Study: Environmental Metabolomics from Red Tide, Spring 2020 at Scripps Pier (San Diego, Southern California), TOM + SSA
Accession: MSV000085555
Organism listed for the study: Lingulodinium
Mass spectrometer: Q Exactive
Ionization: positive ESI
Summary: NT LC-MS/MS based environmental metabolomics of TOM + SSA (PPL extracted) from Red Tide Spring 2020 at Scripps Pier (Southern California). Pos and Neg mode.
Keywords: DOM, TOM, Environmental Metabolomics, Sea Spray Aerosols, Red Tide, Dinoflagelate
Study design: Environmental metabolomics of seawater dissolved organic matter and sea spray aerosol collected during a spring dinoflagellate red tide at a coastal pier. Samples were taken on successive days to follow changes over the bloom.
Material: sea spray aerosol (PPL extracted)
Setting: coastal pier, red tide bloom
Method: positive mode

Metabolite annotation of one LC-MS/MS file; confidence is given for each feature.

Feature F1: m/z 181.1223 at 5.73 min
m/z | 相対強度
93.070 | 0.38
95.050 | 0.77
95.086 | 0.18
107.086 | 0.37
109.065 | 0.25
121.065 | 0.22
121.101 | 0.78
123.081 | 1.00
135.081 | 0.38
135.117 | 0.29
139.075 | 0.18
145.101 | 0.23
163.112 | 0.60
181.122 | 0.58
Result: The ion is C11H17O2+. Estimated probability 1.00.
Peak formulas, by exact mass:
  93.070 C7H9+ (C4H8O2 lost)
  95.050 C6H7O+ (C5H10O lost)
  95.086 C7H11+ (C4H6O2 lost)
  107.086 C8H11+ (C3H6O2 lost)
  109.065 C7H9O+ (C4H8O lost)
  121.065 C8H9O+ (C3H8O lost)
  135.117 C10H15+ (CH2O2 lost)
  139.075 C8H11O2+ (C3H6 lost)
  145.101 C11H13+ (2 H2O lost)
  163.112 C11H15O+ (H2O lost)
  181.122 precursor

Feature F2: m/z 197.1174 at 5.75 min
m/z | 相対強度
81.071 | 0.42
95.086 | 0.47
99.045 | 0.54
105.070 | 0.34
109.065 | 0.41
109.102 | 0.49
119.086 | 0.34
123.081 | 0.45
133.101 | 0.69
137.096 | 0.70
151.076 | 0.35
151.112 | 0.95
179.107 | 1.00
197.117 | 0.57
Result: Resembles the [M+H-H2O]+ spectrum of 5-(6-Methyl-6-hydroxyheptyl)furan-2(5H)-one (CC(C)(O)CCCCCC1C=CC(=O)O1, m/z 195.1380); the precursor differs by +O -CH2. Ion formula C11H17O3+. The link is tentative.
Peak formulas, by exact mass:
  81.071 C6H9+
  95.086 C7H11+
  99.045 C5H7O2+ (C6H10O lost)
  105.070 C8H9+ (C3H8O3 lost)
  109.065 C7H9O+ (C4H8O2 lost)
  109.102 C8H13+ (C3H4O3 lost)
  119.086 C9H11+ (C2H6O3 lost)
  133.101 C10H13+ (CH2O2 + H2O lost)
  137.096 C9H13O+ (C2H4O2 lost)
  151.076 C9H11O2+ (C2H6O lost)
  151.112 C10H15O+ (CH2O2 lost)
  179.107 C11H15O2+ (H2O lost)
  197.117 precursor

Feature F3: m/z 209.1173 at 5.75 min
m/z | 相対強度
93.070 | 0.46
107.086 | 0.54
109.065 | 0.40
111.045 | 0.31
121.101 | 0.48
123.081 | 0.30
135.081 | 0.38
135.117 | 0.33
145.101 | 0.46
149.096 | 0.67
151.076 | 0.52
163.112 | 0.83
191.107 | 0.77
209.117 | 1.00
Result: The ion is C12H17O3+. Estimated probability 1.00.
Peak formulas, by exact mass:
  93.070 C7H9+
  107.086 C8H11+
  109.065 C7H9O+
  111.045 C6H7O2+ (C6H10O lost)
  135.117 C10H15+ (C2H2O3 lost)
  145.101 C11H13+ (CH2O2 + H2O lost)
  149.096 C10H13O+ (C2H4O2 lost)
  151.076 C9H11O2+ (C3H6O lost)
  163.112 C11H15O+ (CH2O2 lost)
  191.107 C12H15O2+ (H2O lost)
  209.117 precursor

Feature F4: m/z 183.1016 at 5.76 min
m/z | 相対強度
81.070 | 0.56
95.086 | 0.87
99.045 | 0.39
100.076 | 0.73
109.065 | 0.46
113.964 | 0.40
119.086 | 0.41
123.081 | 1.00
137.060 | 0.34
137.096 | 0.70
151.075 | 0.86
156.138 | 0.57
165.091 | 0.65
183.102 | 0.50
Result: The ion is C10H15O3+. Estimated probability 1.00.
Peak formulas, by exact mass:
  81.070 C6H9+
  95.086 C7H11+ (C3H4O3 lost)
  99.045 C5H7O2+ (C5H8O lost)
  109.065 C7H9O+ (C3H6O2 lost)
  119.086 C9H11+ (CH2O2 + H2O lost)
  137.060 C8H9O2+ (C2H6O lost)
  137.096 C9H13O+ (CH2O2 lost)
  151.075 C9H11O2+ (CH4O lost)
  165.091 C10H13O2+ (H2O lost)
  183.102 precursor

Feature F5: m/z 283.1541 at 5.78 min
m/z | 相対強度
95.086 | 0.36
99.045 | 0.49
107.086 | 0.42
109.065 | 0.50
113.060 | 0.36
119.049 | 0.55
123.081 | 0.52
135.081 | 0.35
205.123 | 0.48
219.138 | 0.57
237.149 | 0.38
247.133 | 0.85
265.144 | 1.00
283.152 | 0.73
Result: No confident match or formula.
